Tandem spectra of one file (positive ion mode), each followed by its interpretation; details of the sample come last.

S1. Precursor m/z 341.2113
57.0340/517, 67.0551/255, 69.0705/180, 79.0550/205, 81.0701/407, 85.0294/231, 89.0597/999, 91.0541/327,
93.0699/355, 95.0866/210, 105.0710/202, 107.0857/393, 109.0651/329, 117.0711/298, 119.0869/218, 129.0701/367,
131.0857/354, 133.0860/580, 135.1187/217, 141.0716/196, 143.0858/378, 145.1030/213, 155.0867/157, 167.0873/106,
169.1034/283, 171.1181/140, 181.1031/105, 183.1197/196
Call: Composition C22H29O3+; not identified further. (p = 0.98). Elutes at 293 s.
Peak assignments: 57.0340 C3H5O+ | 67.0551 C5H7+ | 69.0705 C5H9+ | 79.0550 C6H7+ | 81.0701 C6H9+ | 85.0294 C4H5O2+ | 91.0541 C7H7+ | 93.0699 C7H9+ | 95.0866 C7H11+ | 105.0710 C8H9+ | 107.0857 C8H11+ | 109.0651 C7H9O+ | 129.0701 C10H9+ | 131.0857 C10H11+ | 143.0858 C11H11+ | 155.0867 C12H11+

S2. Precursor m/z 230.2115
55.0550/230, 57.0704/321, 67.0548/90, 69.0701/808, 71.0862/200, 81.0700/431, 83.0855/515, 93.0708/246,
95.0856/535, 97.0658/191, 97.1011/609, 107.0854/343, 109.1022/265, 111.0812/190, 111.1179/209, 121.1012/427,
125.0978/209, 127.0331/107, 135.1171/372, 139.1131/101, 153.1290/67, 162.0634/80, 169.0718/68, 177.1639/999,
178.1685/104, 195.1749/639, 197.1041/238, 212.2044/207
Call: Composition C13H28NO2+; not identified further. (p = 0.99). Elutes at 233 s.
Peak assignments: 55.0550 C4H7+ | 57.0704 C4H9+ | 67.0548 C5H7+ | 69.0701 C5H9+ | 71.0862 C5H11+ | 81.0700 C6H9+ | 83.0855 C6H11+ | 93.0708 C7H9+ | 95.0856 C7H11+ | 97.0658 C6H9O+ | 97.1011 C7H13+ | 107.0854 C8H11+ | 109.1022 C8H13+ | 111.0812 C7H11O+ | 111.1179 C8H15+ | 121.1012 C9H13+ | 135.1171 C10H15+ (loss of C3H13NO2) | 177.1639 C13H21+ (loss of 2 H2O + NH3) | 195.1749 C13H23O+ (loss of H2O + NH3)

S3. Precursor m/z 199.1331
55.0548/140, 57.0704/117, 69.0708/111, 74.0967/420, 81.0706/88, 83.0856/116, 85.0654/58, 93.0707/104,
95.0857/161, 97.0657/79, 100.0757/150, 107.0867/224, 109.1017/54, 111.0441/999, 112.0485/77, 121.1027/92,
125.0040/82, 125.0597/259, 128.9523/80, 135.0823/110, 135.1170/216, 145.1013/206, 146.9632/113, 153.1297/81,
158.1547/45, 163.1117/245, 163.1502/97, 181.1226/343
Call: C11H19O3+; most likely C11H18O3 as [M+H]+. No structure assigned. (p = 0.94). Elutes at 245 s.
Peak assignments: 55.0548 C4H7+ | 57.0704 C4H9+ | 69.0708 C5H9+ | 81.0706 C6H9+ | 83.0856 C6H11+ | 85.0654 C5H9O+ | 93.0707 C7H9+ | 95.0857 C7H11+ | 97.0657 C6H9O+ | 109.1017 C8H13+ (loss of C3H6O3) | 111.0441 C6H7O2+ (loss of C5H12O) | 125.0597 C7H9O2+ (loss of C4H10O) | 135.1170 C10H15+ (loss of CH2O2 + H2O) | 145.1013 C11H13+ (loss of 3 H2O) | 163.1117 C11H15O+ (loss of 2 H2O) | 181.1226 C11H17O2+ (loss of H2O)

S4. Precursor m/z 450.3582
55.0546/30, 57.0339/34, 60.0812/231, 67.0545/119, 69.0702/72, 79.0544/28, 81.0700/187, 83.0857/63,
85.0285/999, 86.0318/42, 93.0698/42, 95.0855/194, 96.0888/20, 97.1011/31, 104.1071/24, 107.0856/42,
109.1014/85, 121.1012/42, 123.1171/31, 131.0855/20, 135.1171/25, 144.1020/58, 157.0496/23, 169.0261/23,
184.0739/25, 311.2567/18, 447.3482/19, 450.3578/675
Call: Lipid: CAR 20:3 (C27H47NO4, [M+H]+). Elutes at 314 s.
Peak assignments: 60.0812 C3H10N+ | 67.0545 C5H7+ | 69.0702 C5H9+ | 81.0700 C6H9+ | 83.0857 C6H11+ | 85.0285 C4H5O2+ | 93.0698 C7H9+ | 95.0855 C7H11+ | 107.0856 C8H11+ | 109.1014 C8H13+ | 121.1012 C9H13+ | 144.1020 C7H14NO2+ | 450.3578 precursor

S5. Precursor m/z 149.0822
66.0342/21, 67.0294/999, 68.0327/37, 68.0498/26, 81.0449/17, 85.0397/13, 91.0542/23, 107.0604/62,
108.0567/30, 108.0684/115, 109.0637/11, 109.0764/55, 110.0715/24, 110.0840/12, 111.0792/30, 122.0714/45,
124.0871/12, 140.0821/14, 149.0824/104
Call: Composition C7H9N4+; not identified further. (p = 1.00). Elutes at 416 s.
Peak assignments: 67.0294 C3H3N2+ (loss of C4H6N2) | 107.0604 C6H7N2+ (loss of CH2N2) | 108.0684 C6H8N2+• | 109.0764 C6H9N2+ (loss of CN2) | 122.0714 C6H8N3+ (loss of HCN) | 149.0824 precursor

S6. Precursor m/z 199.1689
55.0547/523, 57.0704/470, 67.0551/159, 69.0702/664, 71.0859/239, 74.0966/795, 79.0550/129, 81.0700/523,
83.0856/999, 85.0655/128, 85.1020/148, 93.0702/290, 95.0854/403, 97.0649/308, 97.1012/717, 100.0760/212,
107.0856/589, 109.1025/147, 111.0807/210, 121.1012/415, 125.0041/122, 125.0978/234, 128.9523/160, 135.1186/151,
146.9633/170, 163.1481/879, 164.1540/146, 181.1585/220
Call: Composition C12H23O2+; not identified further. (p = 1.00). Elutes at 242 s.
Peak assignments: 55.0547 C4H7+ | 57.0704 C4H9+ | 67.0551 C5H7+ | 69.0702 C5H9+ | 71.0859 C5H11+ | 79.0550 C6H7+ | 81.0700 C6H9+ | 83.0856 C6H11+ | 85.0655 C5H9O+ | 85.1020 C6H13+ | 93.0702 C7H9+ | 95.0854 C7H11+ | 97.0649 C6H9O+ | 97.1012 C7H13+ | 107.0856 C8H11+ (loss of C4H12O2) | 111.0807 C7H11O+ (loss of C5H12O) | 121.1012 C9H13+ (loss of C3H10O2) | 163.1481 C12H19+ (loss of 2 H2O) | 181.1585 C12H21O+ (loss of H2O)
Structure candidates, most likely first: 5-Dodecanolide, CCCCCCCC1CCCC(=O)O1 as [M+H]+ 30% | 3-hydroxylauric acid, CCCCCCCCCC(O)CC(=O)O as [M+H-H2O]+ 3% | not listed 67%

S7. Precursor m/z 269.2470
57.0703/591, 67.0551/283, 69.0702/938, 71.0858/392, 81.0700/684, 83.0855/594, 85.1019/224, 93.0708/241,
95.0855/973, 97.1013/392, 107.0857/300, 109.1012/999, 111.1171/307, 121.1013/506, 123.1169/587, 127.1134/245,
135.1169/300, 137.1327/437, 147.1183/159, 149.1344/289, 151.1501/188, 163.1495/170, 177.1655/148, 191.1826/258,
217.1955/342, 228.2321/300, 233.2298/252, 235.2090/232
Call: Composition C17H33O2+; not identified further. (p = 1.00). Elutes at 324 s.
Peak assignments: 57.0703 C4H9+ | 67.0551 C5H7+ | 69.0702 C5H9+ | 71.0858 C5H11+ | 81.0700 C6H9+ | 83.0855 C6H11+ | 85.1019 C6H13+ | 93.0708 C7H9+ | 95.0855 C7H11+ | 97.1013 C7H13+ | 107.0857 C8H11+ | 109.1012 C8H13+ | 111.1171 C8H15+ | 121.1013 C9H13+ | 123.1169 C9H15+ | 135.1169 C10H15+ | 137.1327 C10H17+ | 217.1955 C16H25+ (loss of CH8O2)

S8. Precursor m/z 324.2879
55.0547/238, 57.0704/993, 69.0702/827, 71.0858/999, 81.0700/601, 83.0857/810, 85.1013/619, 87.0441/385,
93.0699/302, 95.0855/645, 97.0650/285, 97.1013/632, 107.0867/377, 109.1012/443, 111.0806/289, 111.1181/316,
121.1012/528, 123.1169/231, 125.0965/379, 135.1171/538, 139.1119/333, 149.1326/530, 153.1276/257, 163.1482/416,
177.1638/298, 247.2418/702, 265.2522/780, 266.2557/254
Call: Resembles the [M+H]+ spectrum of FA 18:1 amide (m/z 282.2791); the precursor differs by +C2H2O. That gives C20H37NO2 ([M+H]+). Probably an acetyl group added; the site is not known. The link is tentative. Elutes at 352 s.
Peak assignments: 55.0547 C4H7+ | 57.0704 C4H9+ | 69.0702 C5H9+ | 71.0858 C5H11+ | 81.0700 C6H9+ | 83.0857 C6H11+ | 85.1013 C6H13+ | 93.0699 C7H9+ | 95.0855 C7H11+ | 97.0650 C6H9O+ | 97.1013 C7H13+ | 109.1012 C8H13+ | 111.0806 C7H11O+ | 121.1012 C9H13+ | 123.1169 C9H15+ | 125.0965 C8H13O+ | 135.1171 C10H15+ | 139.1119 C9H15O+ | 149.1326 C11H17+ | 153.1276 C10H17O+ | 163.1482 C12H19+ | 177.1638 C13H21+ | 247.2418 C18H31+ (loss of C2H7NO2) | 265.2522 C18H33O+ (loss of C2H5NO)

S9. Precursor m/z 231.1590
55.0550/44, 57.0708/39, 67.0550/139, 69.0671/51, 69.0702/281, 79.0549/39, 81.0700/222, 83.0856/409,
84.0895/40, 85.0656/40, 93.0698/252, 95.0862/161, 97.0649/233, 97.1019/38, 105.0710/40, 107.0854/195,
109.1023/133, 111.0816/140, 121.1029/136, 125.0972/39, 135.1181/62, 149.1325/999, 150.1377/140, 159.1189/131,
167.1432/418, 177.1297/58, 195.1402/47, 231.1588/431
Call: C12H23O4+; most likely C12H22O4 as [M+H]+. No structure assigned. (p = 0.96). Elutes at 241 s.
Peak assignments: 55.0550 C4H7+ | 67.0550 C5H7+ | 69.0702 C5H9+ | 81.0700 C6H9+ | 83.0856 C6H11+ | 93.0698 C7H9+ | 95.0862 C7H11+ | 97.0649 C6H9O+ | 105.0710 C8H9+ | 107.0854 C8H11+ | 109.1023 C8H13+ | 149.1325 C11H17+ (loss of CH6O4) | 167.1432 C11H19O+ (loss of CH2O2 + H2O) | 231.1588 precursor
Structure candidates for C12H22O4 [M+H]+, most likely first: Dodecanedioic acid, O=C(O)CCCCCCCCCCC(=O)O 39% | not listed 61%

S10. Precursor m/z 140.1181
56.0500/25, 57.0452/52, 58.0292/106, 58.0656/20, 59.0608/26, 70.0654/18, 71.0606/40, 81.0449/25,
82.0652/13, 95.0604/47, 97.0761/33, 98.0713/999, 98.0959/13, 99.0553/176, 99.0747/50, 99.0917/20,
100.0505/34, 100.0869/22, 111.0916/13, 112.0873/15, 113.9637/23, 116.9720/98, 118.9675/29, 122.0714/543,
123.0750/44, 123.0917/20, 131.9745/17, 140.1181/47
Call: Composition C7H14N3+; not identified further. (p = 1.00). Elutes at 354 s.
Peak assignments: 57.0452 C2H5N2+ (loss of C5H9N) | 95.0604 C5H7N2+ (loss of C2H7N) | 98.0713 C4H8N3+ (loss of C3H6) | 140.1181 precursor

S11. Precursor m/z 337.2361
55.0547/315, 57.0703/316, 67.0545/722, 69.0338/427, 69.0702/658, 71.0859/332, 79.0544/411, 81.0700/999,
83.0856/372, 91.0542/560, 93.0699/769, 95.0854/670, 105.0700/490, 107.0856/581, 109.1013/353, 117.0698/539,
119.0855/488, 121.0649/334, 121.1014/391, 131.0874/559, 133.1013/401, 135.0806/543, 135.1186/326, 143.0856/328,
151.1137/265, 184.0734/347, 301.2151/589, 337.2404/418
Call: Tentative: 14-hydroxy-14-(hydroxymethyl)-5,9-dimethyltetracyclo[11.2.1.0,.0,]hexadecane-5-carboxylic acid (C20H32O4, [M+H]+), CC1(C(=O)O)CCCC2(C)C3CCC4CC3(CCC12)CC4(O)CO, or a close isomer. Belongs to Prenol lipids. Elutes at 309 s.
Peak assignments: 55.0547 C4H7+ | 57.0703 C4H9+ | 67.0545 C5H7+ | 69.0338 C4H5O+ | 69.0702 C5H9+ | 79.0544 C6H7+ | 81.0700 C6H9+ | 83.0856 C6H11+ | 91.0542 C7H7+ | 93.0699 C7H9+ | 95.0854 C7H11+ | 105.0700 C8H9+ | 107.0856 C8H11+ | 109.1013 C8H13+ | 117.0698 C9H9+ | 119.0855 C9H11+ | 121.0649 C8H9O+ | 121.1014 C9H13+ | 133.1013 C10H13+ | 135.0806 C9H11O+ | 143.0856 C11H11+ | 337.2404 precursor

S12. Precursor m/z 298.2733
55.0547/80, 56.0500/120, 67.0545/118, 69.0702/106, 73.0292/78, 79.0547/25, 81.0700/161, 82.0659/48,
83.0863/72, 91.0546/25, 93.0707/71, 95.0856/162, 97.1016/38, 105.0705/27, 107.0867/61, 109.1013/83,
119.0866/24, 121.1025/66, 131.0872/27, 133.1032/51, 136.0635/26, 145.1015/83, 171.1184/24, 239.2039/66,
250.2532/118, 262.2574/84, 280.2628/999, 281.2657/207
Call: Level 3: related to SPB 17:1;O2, with +C (+12.0000 Da). Ion C18H36NO2+, neutral C18H35NO2. Treat the relationship as a lead only. Elutes at 285 s.
Peak assignments: 55.0547 C4H7+ | 56.0500 C3H6N+ | 67.0545 C5H7+ | 69.0702 C5H9+ | 79.0547 C6H7+ | 81.0700 C6H9+ | 82.0659 C5H8N+ | 83.0863 C6H11+ | 91.0546 C7H7+ | 93.0707 C7H9+ | 95.0856 C7H11+ | 97.1016 C7H13+ | 105.0705 C8H9+ | 109.1013 C8H13+ | 119.0866 C9H11+ | 250.2532 C17H32N+ (loss of CH4O2) | 280.2628 C18H34NO+ (loss of H2O)

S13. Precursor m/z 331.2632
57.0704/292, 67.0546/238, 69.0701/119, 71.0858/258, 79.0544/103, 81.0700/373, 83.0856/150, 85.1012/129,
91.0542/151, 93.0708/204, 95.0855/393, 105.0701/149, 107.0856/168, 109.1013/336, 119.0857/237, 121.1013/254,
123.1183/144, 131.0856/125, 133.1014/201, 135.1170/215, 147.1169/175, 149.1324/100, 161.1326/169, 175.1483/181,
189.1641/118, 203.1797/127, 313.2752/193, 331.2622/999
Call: Composition C22H35O2+; not identified further. (p = 0.99). Elutes at 344 s.
Peak assignments: 57.0704 C4H9+ | 67.0546 C5H7+ | 69.0701 C5H9+ | 71.0858 C5H11+ | 79.0544 C6H7+ | 81.0700 C6H9+ | 83.0856 C6H11+ | 85.1012 C6H13+ | 91.0542 C7H7+ | 93.0708 C7H9+ | 95.0855 C7H11+ | 105.0701 C8H9+ | 107.0856 C8H11+ | 109.1013 C8H13+ | 119.0857 C9H11+ | 121.1013 C9H13+ | 131.0856 C10H11+ | 133.1014 C10H13+ | 135.1170 C10H15+ | 147.1169 C11H15+ | 149.1324 C11H17+ | 161.1326 C12H17+ | 175.1483 C13H19+ | 189.1641 C14H21+ | 203.1797 C15H23+ | 331.2622 precursor

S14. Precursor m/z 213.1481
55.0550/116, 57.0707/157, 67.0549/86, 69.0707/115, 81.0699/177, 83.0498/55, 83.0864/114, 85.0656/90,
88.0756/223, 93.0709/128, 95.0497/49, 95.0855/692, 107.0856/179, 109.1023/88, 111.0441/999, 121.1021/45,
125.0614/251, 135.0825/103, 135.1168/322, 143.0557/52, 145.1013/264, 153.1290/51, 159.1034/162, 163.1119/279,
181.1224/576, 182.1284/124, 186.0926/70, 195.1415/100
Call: C12H21O3+; most likely C12H20O3 as [M+H]+. No structure assigned. (p = 0.93). Elutes at 300 s.
Peak assignments: 55.0550 C4H7+ | 57.0707 C4H9+ | 67.0549 C5H7+ | 69.0707 C5H9+ | 81.0699 C6H9+ | 83.0498 C5H7O+ | 83.0864 C6H11+ | 85.0656 C5H9O+ | 93.0709 C7H9+ | 95.0497 C6H7O+ | 95.0855 C7H11+ | 107.0856 C8H11+ | 111.0441 C6H7O2+ | 121.1021 C9H13+ (loss of C3H8O3) | 135.1168 C10H15+ (loss of C2H6O3) | 145.1013 C11H13+ (loss of CH8O3) | 163.1119 C11H15O+ (loss of CH6O2) | 181.1224 C11H17O2+ (loss of CH4O)

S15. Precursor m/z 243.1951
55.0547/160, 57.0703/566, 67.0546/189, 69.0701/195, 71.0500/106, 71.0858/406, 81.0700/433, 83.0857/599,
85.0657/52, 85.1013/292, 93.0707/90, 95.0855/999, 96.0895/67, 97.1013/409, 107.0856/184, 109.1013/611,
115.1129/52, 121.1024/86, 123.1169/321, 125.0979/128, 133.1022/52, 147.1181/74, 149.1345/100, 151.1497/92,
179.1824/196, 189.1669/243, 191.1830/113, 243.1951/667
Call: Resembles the [M+H-H2O]+ spectrum of 9,10-Dihydroxystearic acid (CCCCCCCCC(O)C(O)CCCCCCCC(=O)O, m/z 299.2581); the precursor differs by -C4H8. Ion formula C14H27O3+. Treat the relationship as a lead only. Elutes at 294 s.
Peak assignments: 55.0547 C4H7+ | 57.0703 C4H9+ | 67.0546 C5H7+ | 69.0701 C5H9+ | 71.0858 C5H11+ | 81.0700 C6H9+ | 83.0857 C6H11+ | 85.0657 C5H9O+ | 85.1013 C6H13+ | 95.0855 C7H11+ | 97.1013 C7H13+ | 109.1013 C8H13+ | 123.1169 C9H15+ | 133.1022 C10H13+ | 243.1951 precursor

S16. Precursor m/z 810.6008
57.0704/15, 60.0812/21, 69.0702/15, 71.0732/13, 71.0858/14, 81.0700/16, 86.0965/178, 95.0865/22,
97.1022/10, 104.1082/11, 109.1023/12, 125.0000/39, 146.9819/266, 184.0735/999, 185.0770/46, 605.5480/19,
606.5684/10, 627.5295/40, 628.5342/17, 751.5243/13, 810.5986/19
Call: C46H85NO8P+; most likely C46H84NO8P as [M+H]+. No structure assigned. (p = 0.92). Elutes at 349 s.
Peak assignments: 86.0965 C5H12N+ | 184.0735 C5H15NO4P+ | 810.5986 precursor

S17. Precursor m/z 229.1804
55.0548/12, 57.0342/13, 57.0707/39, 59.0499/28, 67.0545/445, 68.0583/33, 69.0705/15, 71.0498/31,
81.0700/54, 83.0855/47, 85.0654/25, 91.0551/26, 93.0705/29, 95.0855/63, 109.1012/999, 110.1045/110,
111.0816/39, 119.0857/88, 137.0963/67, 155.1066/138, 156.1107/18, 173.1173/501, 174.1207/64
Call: C13H25O3+; most likely C13H24O3 as [M+H]+. No structure assigned. (p = 0.96). Elutes at 311 s.
Peak assignments: 67.0545 C5H7+ | 81.0700 C6H9+ | 83.0855 C6H11+ | 95.0855 C7H11+ | 109.1012 C8H13+ | 119.0857 C9H11+ | 155.1066 C9H15O2+ (loss of C4H10O) | 173.1173 C9H17O3+ (loss of C4H8)
Structure candidates for C13H24O3 [M+H]+, most likely first: butyl 8-oxononanoate, CCCCOC(=O)CCCCCCC(C)=O 11% | 5-(butoxymethyl)-3-butyloxolan-2-one, CCCCOCC1CC(CCCC)C(=O)O1 3% | not listed 86%

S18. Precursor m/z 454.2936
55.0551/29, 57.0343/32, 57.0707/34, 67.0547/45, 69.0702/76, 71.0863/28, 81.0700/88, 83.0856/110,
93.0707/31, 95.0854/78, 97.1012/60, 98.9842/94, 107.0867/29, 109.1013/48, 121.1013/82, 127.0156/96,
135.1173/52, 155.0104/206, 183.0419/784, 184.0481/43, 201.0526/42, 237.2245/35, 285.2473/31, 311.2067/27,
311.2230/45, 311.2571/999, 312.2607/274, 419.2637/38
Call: C21H45NO7P+; most likely C21H41O7P as [M+NH4]+. No structure assigned. Class: Glycerophospholipids. (p = 0.97). Elutes at 349 s.
Peak assignments: 67.0547 C5H7+ | 69.0702 C5H9+ | 81.0700 C6H9+ | 83.0856 C6H11+ | 95.0854 C7H11+ | 97.1012 C7H13+ | 98.9842 H4O4P+ | 109.1013 C8H13+ | 121.1013 C9H13+ | 127.0156 C2H8O4P+ | 135.1173 C10H15+ | 155.0104 C3H8O5P+ | 183.0419 C5H12O5P+ | 201.0526 C5H14O6P+ | 311.2230 C18H31O4+ | 311.2571 C19H35O3+
Structure candidates for C21H41O7P [M+NH4]+, most likely first: CCCCCCC=CCCCCCCCC(=O)OCC(O)COP(=O)(O)OCC (in silico) 16% | CCCCCCC=CCCCCCCCC(=O)OC(CO)COP(=O)(O)OCC (in silico) 3% | not listed 81%

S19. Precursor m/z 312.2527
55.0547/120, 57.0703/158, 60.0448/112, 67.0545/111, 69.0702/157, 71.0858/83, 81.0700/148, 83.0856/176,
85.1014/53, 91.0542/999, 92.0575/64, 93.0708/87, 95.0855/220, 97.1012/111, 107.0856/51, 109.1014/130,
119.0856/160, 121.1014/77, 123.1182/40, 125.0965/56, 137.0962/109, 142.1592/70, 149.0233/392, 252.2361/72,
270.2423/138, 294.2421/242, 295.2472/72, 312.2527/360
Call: Composition C18H34NO3+; not identified further. (p = 0.97). Elutes at 321 s.
Peak assignments: 55.0547 C4H7+ | 57.0703 C4H9+ | 60.0448 C2H6NO+ | 67.0545 C5H7+ | 69.0702 C5H9+ | 71.0858 C5H11+ | 81.0700 C6H9+ | 83.0856 C6H11+ | 85.1014 C6H13+ | 91.0542 C7H7+ | 93.0708 C7H9+ | 95.0855 C7H11+ | 97.1012 C7H13+ | 107.0856 C8H11+ | 109.1014 C8H13+ | 119.0856 C9H11+ | 121.1014 C9H13+ | 125.0965 C8H13O+ | 137.0962 C9H13O+ | 142.1592 C9H20N+ | 270.2423 C16H32NO2+ (loss of C2H2O) | 294.2421 C18H32NO2+ (loss of H2O) | 312.2527 precursor

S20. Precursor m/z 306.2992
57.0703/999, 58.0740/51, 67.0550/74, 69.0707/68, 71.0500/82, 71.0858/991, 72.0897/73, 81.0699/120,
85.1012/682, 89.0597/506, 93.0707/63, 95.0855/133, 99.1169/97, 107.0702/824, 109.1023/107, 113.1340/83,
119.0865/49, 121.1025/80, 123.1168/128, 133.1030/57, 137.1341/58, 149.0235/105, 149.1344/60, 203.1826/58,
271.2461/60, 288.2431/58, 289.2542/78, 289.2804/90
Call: C17H40NO3+; most likely C17H36O3 as [M+NH4]+. No structure assigned. Class: Organooxygen compounds. (p = 0.96). Elutes at 335 s.
Peak assignments: 57.0703 C4H9+ | 67.0550 C5H7+ | 69.0707 C5H9+ | 71.0500 C4H7O+ | 71.0858 C5H11+ | 81.0699 C6H9+ | 85.1012 C6H13+ | 93.0707 C7H9+ | 95.0855 C7H11+ | 99.1169 C7H15+ | 107.0702 C4H11O3+ | 123.1168 C9H15+
Structure candidates for C17H36O3 [M+NH4]+, most likely first: 2-(2-tridecoxyethoxy)ethanol, CCCCCCCCCCCCCOCCOCCO 16% | not listed 84%

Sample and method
Organism: Mus musculus
Acquired on: Q-Exactive
Preparation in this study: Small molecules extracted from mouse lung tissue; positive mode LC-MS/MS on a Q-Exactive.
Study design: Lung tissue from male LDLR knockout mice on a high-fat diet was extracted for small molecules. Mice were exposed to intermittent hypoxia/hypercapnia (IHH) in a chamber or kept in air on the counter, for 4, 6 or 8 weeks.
Time: 4 weeks
Latitude and longitude as deposited: 32.84 N, 117.26 W
Method: positive mode LC-MS/MS, Q-Exactive
Genotype: LDLR knockout
Treatment: air control
Medium: high-fat diet
Material: lung tissue
Setting: On counter
Study: Mouse Lung Tissue Extract
